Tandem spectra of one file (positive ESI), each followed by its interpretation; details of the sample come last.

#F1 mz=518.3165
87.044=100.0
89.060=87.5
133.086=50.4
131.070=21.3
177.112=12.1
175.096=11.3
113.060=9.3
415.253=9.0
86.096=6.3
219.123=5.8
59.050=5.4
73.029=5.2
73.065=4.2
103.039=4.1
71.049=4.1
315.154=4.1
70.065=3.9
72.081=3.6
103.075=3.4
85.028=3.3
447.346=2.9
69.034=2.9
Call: C22H48NO12+; most likely C22H44O12 as [M+NH4]+. No structure assigned. tR 3.0 min.
Ranked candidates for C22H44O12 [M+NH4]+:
  CC(=O)OCCOCCOCCOCCOCCOCCOCCOCCOCCOCCO (in silico) (21%)
  COC(=O)CCOCCOCCOCCOCCOCCOCCOCCOCCOCCO (3%)
  not listed (76%)
Peaks:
  415.253 C18H39O10+ loss of C4H9NO2
  219.123 C10H19O5+
  177.112 C8H17O4+
  175.096 C8H15O4+
  131.070 C6H11O3+
  113.060 C6H9O2+
  103.039 C4H7O3+
  89.060 C4H9O2+
  87.044 C4H7O2+
  73.065 C4H9O+
  73.029 C3H5O2+
  71.049 C4H7O+
  59.050 C3H7O+

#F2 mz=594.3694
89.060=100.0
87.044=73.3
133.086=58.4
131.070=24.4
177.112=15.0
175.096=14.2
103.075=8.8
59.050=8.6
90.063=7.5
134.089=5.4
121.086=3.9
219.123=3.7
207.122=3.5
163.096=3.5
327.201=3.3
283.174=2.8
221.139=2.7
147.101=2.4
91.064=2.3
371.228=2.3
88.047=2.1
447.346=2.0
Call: C25H56NO14+; most likely C25H52O14 as [M+NH4]+. No structure assigned. tR 3.0 min.
Peaks:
  177.112 C8H17O4+
  175.096 C8H15O4+
  131.070 C6H11O3+
  103.075 C5H11O2+
  89.060 C4H9O2+
  87.044 C4H7O2+
  59.050 C3H7O+

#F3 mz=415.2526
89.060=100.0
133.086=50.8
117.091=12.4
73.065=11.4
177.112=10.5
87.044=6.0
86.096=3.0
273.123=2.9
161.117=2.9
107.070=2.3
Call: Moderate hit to Nonaethylene glycol, OCCOCCOCCOCCOCCOCCOCCOCCOCCO; C18H38O10 as [M+H]+. The formula is firmer than the structure. tR 3.0 min.
Peaks:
  177.112 C8H17O4+
  161.117 C8H17O3+
  107.070 C4H11O3+
  89.060 C4H9O2+
  87.044 C4H7O2+

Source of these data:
Source: Homo sapiens
Mass spectrometer: Q Exactive
Study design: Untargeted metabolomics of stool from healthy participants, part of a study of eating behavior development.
Material: stool
Method: C18 RP-UHPLC, Q Exactive, positive mode
Extract: ethanol-water (9:1)
Clinical group: healthy
Title: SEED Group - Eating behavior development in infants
Tags: Metabolomics
Accession: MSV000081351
